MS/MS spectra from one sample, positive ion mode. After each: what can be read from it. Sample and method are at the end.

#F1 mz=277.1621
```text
83.086;5 C6H11+
89.060;8
97.101;3 C7H13+
137.060;3
149.042;5 C9H9S+
151.097;3
161.042;6 C10H9S+
163.058;4 C10H11S+
165.073;3 C10H13S+
175.058;13 C11H11S+
177.073;6 C11H13S+
189.073;23 C12H13S+ loss of C5H12O
191.089;5 C12H15S+ loss of C5H10O
203.089;20 C13H15S+ loss of C4H10O
217.105;12 C14H17S+ loss of C3H8O
231.120;3 C15H19S+ loss of C2H6O
260.160;3 C17H24S+•
277.162;100 precursor
```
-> Composition C17H25OS+; not identified further. RT 10.1 min.

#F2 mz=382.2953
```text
81.070;3
85.065;3
91.054;2
93.070;4
95.086;6 C7H11+
107.085;4
109.101;12 C8H13+
119.086;4 C9H11+
137.096;4
140.107;2
153.091;3
154.123;100 C9H16NO+
155.107;2
163.075;3
167.107;3
172.133;75 C9H18NO2+
186.149;10 C10H20NO2+
364.286;4
```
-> Composition C22H40NO4+; not identified further. RT 10.3 min.

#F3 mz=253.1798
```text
81.070;31 C6H9+
91.054;23 C7H7+
93.070;39 C7H9+
95.086;35 C7H11+
105.070;45 C8H9+
107.086;30 C8H11+
109.101;22 C8H13+
119.086;61 C9H11+
133.101;39 C10H13+
139.075;25 C8H11O2+
147.080;56
161.096;26
161.132;100 C12H17+ loss of C3H8O3
185.133;29 C14H17+ loss of CH8O3
193.159;29 C13H21O+ loss of C2H4O2
203.143;54 C14H19O+ loss of CH6O2
221.154;66 C14H21O2+ loss of CH4O
253.180;45 precursor
```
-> Composition C15H25O3+; not identified further. RT 10.3 min.

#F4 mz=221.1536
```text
93.070;29 C7H9+
95.049;36 C6H7O+
95.086;32 C7H11+
105.070;46 C8H9+
107.086;25 C8H11+
119.086;56 C9H11+
121.101;19 C9H13+
123.081;21 C8H11O+ loss of C6H10O
129.070;39
133.101;30 C10H13+ loss of C4H8O2
147.080;61 C10H11O+ loss of C4H10O
161.096;26 C11H13O+ loss of C3H8O
161.133;96 C12H17+ loss of C2H4O2
165.091;34 C10H13O2+ loss of C4H8
175.148;24 C13H19+ loss of CH2O2
185.133;25 C14H17+ loss of 2 H2O
203.143;60 C14H19O+ loss of H2O
221.154;100 precursor
```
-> Composition C14H21O2+; not identified further. Co-elutes with F3, which gives this ion as a fragment: possibly formed in the source. RT 10.3 min.

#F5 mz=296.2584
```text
81.070;92 C6H9+
83.086;34 C6H11+
93.070;39 C7H9+
95.086;100 C7H11+
107.086;49 C8H11+
109.101;60 C8H13+
121.101;79 C9H13+
123.117;37 C9H15+
135.081;57 C9H11O+
135.117;60 C10H15+
136.084;49
149.133;31 C11H17+
153.127;44 C10H17O+
233.227;39 C17H29+ loss of CH5NO2
243.211;39 C18H27+ loss of 2 H2O + NH3
246.230;37
261.221;55 C18H29O+ loss of H2O + NH3
279.232;99 C18H31O2+ loss of NH3
```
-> Composition C18H34NO2+; not identified further. RT 10.4 min.

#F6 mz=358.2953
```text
75.044;21 C3H7O2+
81.070;9 C6H9+
93.070;7 C7H9+
95.086;13 C7H11+
109.101;82 C8H13+
119.086;9 C9H11+
121.101;7 C9H13+
137.096;10 C9H13O+
139.112;17 C9H15O+
154.123;62 C9H16NO+
155.107;66 C9H15O2+
156.138;22 C9H18NO+
172.133;100 C9H18NO2+
173.117;82 C9H17O3+
174.149;10 C9H20NO2+
229.144;14 C12H21O4+
246.170;9 C12H24NO4+
358.296;5 precursor
```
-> Composition C20H40NO4+; not identified further. RT 10.6 min.

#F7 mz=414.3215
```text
81.070;11 C6H9+
85.065;20 C5H9O+
85.101;13 C6H13+
95.049;100 C6H7O+
95.086;14 C7H11+
103.075;20 C5H11O2+
107.086;13 C8H11+
109.101;15 C8H13+
113.060;76 C6H9O2+
119.086;14 C9H11+
121.101;25 C9H13+
203.143;20 C14H19O+
221.154;62 C14H21O2+
229.180;69 C13H25O3+
239.164;34 C14H23O3+
243.195;23 C14H27O3+
347.258;14 C22H35O3+ loss of CH9NO2
414.318;14 precursor
```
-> Best ion formula, uncertain: C23H44NO5+. RT 10.6 min.

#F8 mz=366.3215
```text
83.086;12 C6H11+
85.101;100 C6H13+
87.044;9 C4H7O2+
89.060;86
97.101;5 C7H13+
99.117;10 C7H15+
103.075;8 C5H11O2+
117.091;11 C6H13O2+
133.086;32
141.164;12 C10H21+
151.097;4 C6H15O4+
175.133;4 C9H19O3+
185.190;11 C12H25O+
191.128;6 C9H19O4+
209.138;5 C9H21O5+
229.216;9
273.243;15 C16H33O3+ loss of C3H11NO2
349.295;38 C19H41O5+ loss of NH3
```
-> C19H44NO5+; most likely C19H40O5 as [M+NH4]+. No structure assigned. RT 10.7 min.

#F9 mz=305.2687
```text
81.070;2
83.086;8 C6H11+
85.101;35 C6H13+
87.044;9 C4H7O2+
89.060;100
97.101;3
131.107;6 C7H15O2+
147.102;3
```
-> Composition C17H37O4+; not identified further. RT 10.7 min.

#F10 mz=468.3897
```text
83.086;6 C6H11+
85.101;42 C6H13+
87.044;6 C4H7O2+
89.060;100
97.101;3
99.117;4 C7H15+
107.086;4 C8H11+
117.091;4 C6H13O2+
131.107;11 C7H15O2+
133.086;17
141.164;3
154.123;5 C9H16NO+
177.112;9
185.190;3
229.216;19 C14H29O2+
273.243;5
283.175;6 C12H27O7+
451.363;9 C24H51O7+ loss of NH3
```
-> C24H54NO7+; most likely C24H50O7 as [M+NH4]+. No structure assigned. RT 10.8 min.

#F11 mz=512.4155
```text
87.044;3
89.060;100 C4H9O2+
107.085;2
133.086;75 C6H13O3+
154.123;2
177.112;17 C8H17O4+
221.138;3
239.148;4
283.175;4
327.202;40 C14H31O8+
```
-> C26H58NO8+; most likely C26H54O8 as [M+NH4]+. No structure assigned. RT 10.9 min.
Structure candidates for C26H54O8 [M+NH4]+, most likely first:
- Dodecylheptaglycol, CCCCCCCCCCCCOCCOCCOCCOCCOCCOCCOCCO (0.30)
- CCCCCCCCCCC(C)OCCOCCOCCOCCOCCOCCOCCO (in silico) (0.05)
- not listed (0.65)

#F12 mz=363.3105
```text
83.086;7 C6H11+
85.065;12 C5H9O+
85.101;31 C6H13+
87.044;8 C4H7O2+
89.060;100
103.075;33 C5H11O2+
104.079;10
109.101;6 C8H13+
131.107;11 C7H15O2+
133.086;10
155.107;8 C9H15O2+
156.110;6
173.117;8 C9H17O3+
174.121;7
187.133;10 C10H19O3+
188.136;9
195.123;12 C8H19O5+
229.217;6 C14H29O2+
```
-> C20H43O5+; most likely C20H42O5 as [M+H]+. No structure assigned. RT 10.9 min.

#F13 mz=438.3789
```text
81.070;5 C6H9+
83.086;4 C6H11+
85.101;36 C6H13+
89.060;100
95.086;5 C7H11+
97.101;4
99.117;3
109.101;3
111.117;4 C8H15+
121.101;3
133.086;77
151.097;6 C6H15O4+
177.112;14
195.123;5 C8H19O5+
239.149;54 C10H23O6+
243.211;3
261.221;5
421.353;44 C23H49O6+ loss of NH3
```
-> C23H52NO6+; most likely C23H48O6 as [M+NH4]+. No structure assigned. Likely class: Organooxygen compounds. RT 10.9 min.
Structure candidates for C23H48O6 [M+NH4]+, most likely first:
- 2-[2-[2-[2-(2-tridecoxyethoxy)ethoxy]ethoxy]ethoxy]ethanol, CCCCCCCCCCCCCOCCOCCOCCOCCOCCO (0.30)
- not listed (0.70)

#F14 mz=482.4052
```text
83.086;3
85.065;3
85.101;30 C6H13+
87.044;3
89.060;100
95.086;2
97.101;3
111.117;5 C8H15+
117.091;2
133.086;69
177.112;21
195.123;4 C8H19O5+
239.148;4 C10H23O6+
271.263;2
283.175;29 C12H27O7+
301.060;3
315.290;2
465.379;27 C25H53O7+ loss of NH3
```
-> C25H56NO7+; most likely C25H52O7 as [M+NH4]+. No structure assigned. RT 10.9 min.
Structure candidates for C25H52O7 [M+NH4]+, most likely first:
- CCCCCCCCCCCCCOCCOCCOCCOCCOCCOCCO (0.30)
- CC(C)CCCCCCCCCCOCCOCCOCCOCCOCCOCCO (0.09)
- not listed (0.61)

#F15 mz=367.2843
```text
95.049;100 C6H7O+
97.065;10 C6H9O+
105.070;3
107.086;4 C8H11+
109.101;7 C8H13+
111.117;4 C8H15+
113.060;69 C6H9O2+
119.086;8 C9H11+
121.101;23 C9H13+
133.101;4
145.101;9 C11H13+
147.080;4
159.117;5 C12H15+
161.133;7 C12H17+
163.112;4 C11H15O+
185.133;11 C14H17+
203.143;14
221.154;19 C14H21O2+
```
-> Composition C22H39O4+; not identified further. RT 10.9 min.

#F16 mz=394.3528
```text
83.086;2
85.101;45 C6H13+
89.060;100
95.049;6 C6H7O+
97.101;2
99.117;2
107.070;6 C4H11O3+
111.117;3
113.060;6 C6H9O2+
133.086;56
151.097;9 C6H15O4+
177.112;12
195.123;96 C8H19O5+
377.326;63 C21H45O5+ loss of NH3
394.349;6 precursor
```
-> C21H48NO5+; most likely C21H44O5 as [M+NH4]+. No structure assigned. RT 10.9 min.
Structure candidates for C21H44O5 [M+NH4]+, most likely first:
- 2-[2-[2-(2-tridecoxyethoxy)ethoxy]ethoxy]ethanol, CCCCCCCCCCCCCOCCOCCOCCOCCO (0.13)
- 2-[2-[2-(2-tridecan-7-yloxyethoxy)ethoxy]ethoxy]ethanol, CCCCCCC(CCCCCC)OCCOCCOCCOCCO (0.06)
- CCCCCCCCCCCC(C)OCCOCCOCCOCCO (in silico) (0.04)
- not listed (0.77)

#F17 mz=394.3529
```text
81.070;2
83.086;2
85.101;26 C6H13+
89.060;100
95.086;2
107.070;7 C4H11O3+
111.117;2
112.076;4
130.086;5
133.086;55
151.097;10 C6H15O4+
163.075;2
177.112;11
195.123;93 C8H19O5+
321.225;3
377.327;40 C21H45O5+ loss of NH3
394.349;19 precursor
```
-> C21H48NO5+; most likely C21H44O5 as [M+NH4]+. No structure assigned. RT 11.0 min.
Structure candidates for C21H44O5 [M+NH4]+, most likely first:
- 2-[2-[2-(2-tridecoxyethoxy)ethoxy]ethoxy]ethanol, CCCCCCCCCCCCCOCCOCCOCCOCCO (0.13)
- 2-[2-[2-(2-tridecan-7-yloxyethoxy)ethoxy]ethoxy]ethanol, CCCCCCC(CCCCCC)OCCOCCOCCOCCO (0.06)
- CCCCCCCCCCCC(C)OCCOCCOCCOCCO (in silico) (0.04)
- not listed (0.77)

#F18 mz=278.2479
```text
79.055;20 C6H7+
81.070;88 C6H9+
93.070;29 C7H9+
95.086;100 C7H11+
107.086;25 C8H11+
109.101;49 C8H13+
121.101;39 C9H13+
123.117;27 C9H15+
131.086;18 C10H11+
135.117;32 C10H15+
137.133;18 C10H17+
149.133;25 C11H17+
163.148;26 C12H19+
173.133;22
177.164;22 C13H21+
243.211;47 C18H27+ loss of H2O + NH3
261.222;80 C18H29O+ loss of NH3
278.247;40 precursor
```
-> Composition C18H32NO+; not identified further. RT 11.0 min.

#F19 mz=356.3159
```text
81.070;20 C6H9+
83.086;19 C6H11+
95.086;45 C7H11+
97.101;21 C7H13+
109.101;46 C8H13+
111.117;15 C8H15+
121.101;13 C9H13+
127.112;55 C8H15O+
133.101;12 C10H13+
175.148;50 C13H19+
177.164;25 C13H21+
193.159;30 C13H21O+
195.174;17 C13H23O+
211.169;15 C13H23O2+
212.201;100 C13H26NO+
228.196;76 C13H26NO2+
311.241;24
321.278;11 C21H37O2+ loss of H2O + NH3
```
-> Composition C21H42NO3+; not identified further. RT 11.1 min.

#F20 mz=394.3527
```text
85.101;7 C6H13+
89.060;88
107.070;7 C4H11O3+
133.086;50
151.097;9 C6H15O4+
177.112;9
195.123;100 C8H19O5+
377.326;5 C21H45O5+ loss of NH3
394.350;3 precursor
```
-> C21H48NO5+; most likely C21H44O5 as [M+NH4]+. No structure assigned. RT 11.1 min.
Structure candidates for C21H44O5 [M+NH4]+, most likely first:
- 2-[2-[2-(2-tridecoxyethoxy)ethoxy]ethoxy]ethanol, CCCCCCCCCCCCCOCCOCCOCCOCCO (0.13)
- 2-[2-[2-(2-tridecan-7-yloxyethoxy)ethoxy]ethoxy]ethanol, CCCCCCC(CCCCCC)OCCOCCOCCOCCO (0.06)
- CCCCCCCCCCCC(C)OCCOCCOCCOCCO (in silico) (0.04)
- not listed (0.77)

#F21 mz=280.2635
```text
81.070;94 C6H9+
83.086;49 C6H11+
93.070;24 C7H9+
95.086;100 C7H11+
97.101;38 C7H13+
107.085;22 C8H11+
109.101;68 C8H13+
119.086;26 C9H11+
121.101;30 C9H13+
123.117;35 C9H15+
133.101;38 C10H13+
135.117;22 C10H15+
147.117;30 C11H15+
149.133;20 C11H17+
161.133;26
245.226;67 C18H29+ loss of H2O + NH3
263.237;61 C18H31O+ loss of NH3
280.264;40 precursor
```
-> Composition C18H34NO+; not identified further. RT 11.2 min.

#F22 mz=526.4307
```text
85.065;5 C5H9O+
89.060;100
95.049;7 C6H7O+
95.086;5 C7H11+
102.128;6
105.070;5 C8H9+
107.086;5 C8H11+
109.102;5 C8H13+
111.117;5 C8H15+
113.060;5 C6H9O2+
121.102;7 C9H13+
131.086;5 C10H11+
133.086;70
135.081;5 C9H11O+
149.097;5 C10H13O+
163.076;5 C10H11O2+
177.112;16
327.201;34 C14H31O8+
```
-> C27H60NO8+; most likely C27H56O8 as [M+NH4]+. No structure assigned. RT 11.2 min.
Structure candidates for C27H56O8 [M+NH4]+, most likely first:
- CCCCCCCCCCCCCOCCOCCOCCOCCOCCOCCOCCO (0.19)
- CCCCCCCCCCCC(C)OCCOCCOCCOCCOCCOCCOCCO (in silico) (0.10)
- not listed (0.71)

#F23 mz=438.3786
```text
85.101;7 C6H13+
89.060;100
95.049;4
109.101;5 C8H13+
111.117;4
133.086;72
139.075;5 C8H11O2+
151.096;6 C6H15O4+
154.123;10 C9H16NO+
155.127;7
172.133;10 C9H18NO2+
173.137;9
174.139;4
177.112;9
195.123;6 C8H19O5+
221.154;4
239.149;69 C10H23O6+
421.353;11 C23H49O6+ loss of NH3
```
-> C23H52NO6+; most likely C23H48O6 as [M+NH4]+. No structure assigned. RT 11.2 min.
Structure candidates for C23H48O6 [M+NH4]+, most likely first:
- 2-[2-[2-[2-(2-tridecoxyethoxy)ethoxy]ethoxy]ethoxy]ethanol, CCCCCCCCCCCCCOCCOCCOCCOCCOCCO (0.30)
- not listed (0.70)

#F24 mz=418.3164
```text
79.054;9 C6H7+
81.070;9 C6H9+
85.065;89 C5H9O+
93.070;35 C7H9+
107.086;37 C8H11+
109.065;19 C7H9O+
111.044;12 C6H7O2+
111.081;7 C7H11O+
111.117;60 C8H15+
125.096;21 C8H13O+
129.055;13 C6H9O3+
129.127;18 C8H17O+
135.080;36 C9H11O+
153.091;100 C9H13O2+
185.117;10 C10H17O3+
199.169;22 C12H23O2+
201.112;22 C10H17O4+
229.180;10 C13H25O3+
```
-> C22H44NO6+; most likely C22H40O6 as [M+NH4]+. No structure assigned. RT 11.2 min.

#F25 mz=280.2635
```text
81.070;81 C6H9+
83.086;45 C6H11+
93.070;22 C7H9+
95.086;100 C7H11+
97.101;40 C7H13+
107.086;27 C8H11+
109.101;69 C8H13+
119.086;25 C9H11+
121.101;31 C9H13+
123.117;30 C9H15+
133.101;33 C10H13+
135.117;26 C10H15+
147.117;24 C11H15+
149.133;21 C11H17+
161.133;26
245.227;73 C18H29+ loss of H2O + NH3
263.237;69 C18H31O+ loss of NH3
280.263;44 precursor
```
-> Composition C18H34NO+; not identified further. RT 11.3 min.

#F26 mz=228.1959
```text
81.070;37 C6H9+
83.086;37 C6H11+
93.070;13 C7H9+
95.086;100 C7H11+
97.101;28 C7H13+
107.086;8 C8H11+
109.101;64 C8H13+
111.081;11 C7H11O+
119.086;19 C9H11+
133.101;24 C10H13+ loss of C3H13NO2
137.096;10
147.117;15 C11H15+ loss of C2H11NO2
149.133;10 C11H17+ loss of C2H9NO2
151.148;12 C11H19+ loss of C2H7NO2
175.148;88 C13H19+ loss of 2 H2O + NH3
193.159;34 C13H21O+ loss of H2O + NH3
211.170;11 C13H23O2+ loss of NH3
228.196;16 precursor
```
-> Composition C13H26NO2+; not identified further. Likely class: Fatty Acyls. RT 11.3 min.

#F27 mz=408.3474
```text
81.070;14 C6H9+
82.065;5 C5H8N+
83.086;13 C6H11+
89.060;3
95.086;2
98.096;15 C6H12N+
108.081;2
112.076;6 C6H10NO+
126.091;100 C7H12NO+
127.075;2
144.102;69 C7H14NO2+
195.123;2
```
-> Composition C25H46NO3+; not identified further. RT 11.3 min.

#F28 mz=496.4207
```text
89.060;100
133.086;67
177.112;20
195.123;4
239.149;4
283.175;58 C12H27O7+
```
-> C26H58NO7+; most likely C26H54O7 as [M+NH4]+. No structure assigned. RT 11.3 min.
Structure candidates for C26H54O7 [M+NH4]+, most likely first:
- 3,6,9,12,15,18-Hexaoxadotriacontan-1-ol, CCCCCCCCCCCCCCOCCOCCOCCOCCOCCOCCO (0.30)
- CCCCCCCCCCCCC(C)OCCOCCOCCOCCOCCOCCO (in silico) (0.07)
- not listed (0.63)

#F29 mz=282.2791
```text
81.070;36 C6H9+
83.086;50 C6H11+
95.086;38 C7H11+
97.065;15 C6H9O+
97.101;45 C7H13+
100.076;21 C5H10NO+
107.086;17 C8H11+
109.101;23 C8H13+
111.080;16 C7H11O+
111.117;22 C8H15+
114.091;19 C6H12NO+
121.101;22 C9H13+
135.117;34 C10H15+
149.132;20 C11H17+
163.149;14
247.242;45 C18H31+ loss of H2O + NH3
265.253;36 C18H33O+ loss of NH3
282.279;100 precursor
```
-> Composition C18H36NO+; not identified further. Likely class: Fatty Acyls. RT 11.4 min.

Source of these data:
Source given for the study: environmental samples
Instrument: Q Exactive
Study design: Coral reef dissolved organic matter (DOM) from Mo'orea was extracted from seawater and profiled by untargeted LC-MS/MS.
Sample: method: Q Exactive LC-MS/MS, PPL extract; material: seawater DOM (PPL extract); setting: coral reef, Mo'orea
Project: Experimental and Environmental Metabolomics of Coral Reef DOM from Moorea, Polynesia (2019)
